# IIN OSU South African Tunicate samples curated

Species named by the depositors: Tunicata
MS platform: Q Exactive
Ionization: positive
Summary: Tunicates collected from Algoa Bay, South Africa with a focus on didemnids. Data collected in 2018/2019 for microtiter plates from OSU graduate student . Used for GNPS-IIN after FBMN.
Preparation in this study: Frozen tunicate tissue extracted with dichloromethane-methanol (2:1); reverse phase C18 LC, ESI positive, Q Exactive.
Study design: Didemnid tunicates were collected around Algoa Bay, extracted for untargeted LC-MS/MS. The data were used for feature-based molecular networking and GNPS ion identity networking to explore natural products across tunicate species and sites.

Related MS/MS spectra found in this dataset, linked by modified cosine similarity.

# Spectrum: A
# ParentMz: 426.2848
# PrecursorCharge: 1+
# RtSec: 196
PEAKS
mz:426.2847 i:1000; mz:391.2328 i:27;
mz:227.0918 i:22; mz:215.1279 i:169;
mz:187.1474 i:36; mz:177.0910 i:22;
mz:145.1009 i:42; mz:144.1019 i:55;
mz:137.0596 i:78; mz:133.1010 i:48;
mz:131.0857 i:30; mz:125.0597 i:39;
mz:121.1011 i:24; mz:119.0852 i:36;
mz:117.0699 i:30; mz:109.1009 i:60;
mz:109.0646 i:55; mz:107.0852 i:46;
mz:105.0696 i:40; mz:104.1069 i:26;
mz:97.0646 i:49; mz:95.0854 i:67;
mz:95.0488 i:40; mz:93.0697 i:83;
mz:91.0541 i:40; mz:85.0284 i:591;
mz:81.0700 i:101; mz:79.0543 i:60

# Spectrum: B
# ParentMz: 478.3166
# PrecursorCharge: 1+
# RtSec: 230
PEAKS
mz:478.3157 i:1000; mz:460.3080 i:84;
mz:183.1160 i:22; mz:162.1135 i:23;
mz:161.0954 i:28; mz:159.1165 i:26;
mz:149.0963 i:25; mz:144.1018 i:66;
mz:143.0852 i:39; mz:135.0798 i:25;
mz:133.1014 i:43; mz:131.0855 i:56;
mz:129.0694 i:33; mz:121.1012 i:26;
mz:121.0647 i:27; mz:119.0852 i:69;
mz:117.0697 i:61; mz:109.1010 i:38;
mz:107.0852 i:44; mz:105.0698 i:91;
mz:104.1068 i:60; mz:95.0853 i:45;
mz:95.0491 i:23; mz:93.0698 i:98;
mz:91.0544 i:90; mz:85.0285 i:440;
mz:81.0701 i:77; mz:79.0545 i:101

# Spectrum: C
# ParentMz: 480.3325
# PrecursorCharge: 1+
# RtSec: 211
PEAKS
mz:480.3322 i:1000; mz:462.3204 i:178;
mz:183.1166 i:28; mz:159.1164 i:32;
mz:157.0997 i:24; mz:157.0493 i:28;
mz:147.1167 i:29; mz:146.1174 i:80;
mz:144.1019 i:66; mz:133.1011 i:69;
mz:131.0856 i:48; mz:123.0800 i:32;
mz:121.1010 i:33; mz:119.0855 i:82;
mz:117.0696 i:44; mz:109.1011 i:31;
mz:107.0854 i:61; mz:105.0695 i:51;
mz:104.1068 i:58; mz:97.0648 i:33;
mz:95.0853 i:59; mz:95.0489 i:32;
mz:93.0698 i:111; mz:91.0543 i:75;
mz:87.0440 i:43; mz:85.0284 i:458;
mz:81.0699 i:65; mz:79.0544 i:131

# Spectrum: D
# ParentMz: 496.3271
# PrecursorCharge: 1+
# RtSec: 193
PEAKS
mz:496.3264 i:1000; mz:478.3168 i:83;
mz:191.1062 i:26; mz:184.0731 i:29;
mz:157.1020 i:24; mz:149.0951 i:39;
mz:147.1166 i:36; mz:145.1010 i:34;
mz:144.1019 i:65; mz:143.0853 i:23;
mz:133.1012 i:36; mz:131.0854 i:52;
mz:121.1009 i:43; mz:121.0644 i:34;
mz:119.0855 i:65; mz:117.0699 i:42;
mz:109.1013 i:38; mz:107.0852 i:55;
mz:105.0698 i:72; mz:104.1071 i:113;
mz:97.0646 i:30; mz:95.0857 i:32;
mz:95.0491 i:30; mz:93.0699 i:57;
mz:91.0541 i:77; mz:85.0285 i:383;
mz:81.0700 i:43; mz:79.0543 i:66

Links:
D = C +O (15.9946)
C = B +H2 (2.0159)
B = A +C4H4 (52.0318)

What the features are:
C: Level 3: CAR 20:4;O2 | C27H45NO6 | [M+H]+. Only the carbons, unsaturation and extra oxygens of the chain are known.
D: Assigned ions: 478.3168 C27H44NO6+, 104.1071 C5H14NO+, 85.0285 C4H5O2+. C27H46NO7+; most likely C27H45NO7 as [M+H]+. No structure assigned. Estimated probability 0.71.
B: The ion is C27H44NO6+.
A: Main product ions: 215.1279 C11H19O4+, 93.0697 C7H9+, 85.0284 C4H5O2+, 81.0700 C6H9+. [M+H]+ of CAR 16:3;O2, C23H39NO6 (rule-based lipid annotation). The places of the oxygens and of any double bond are not determined.
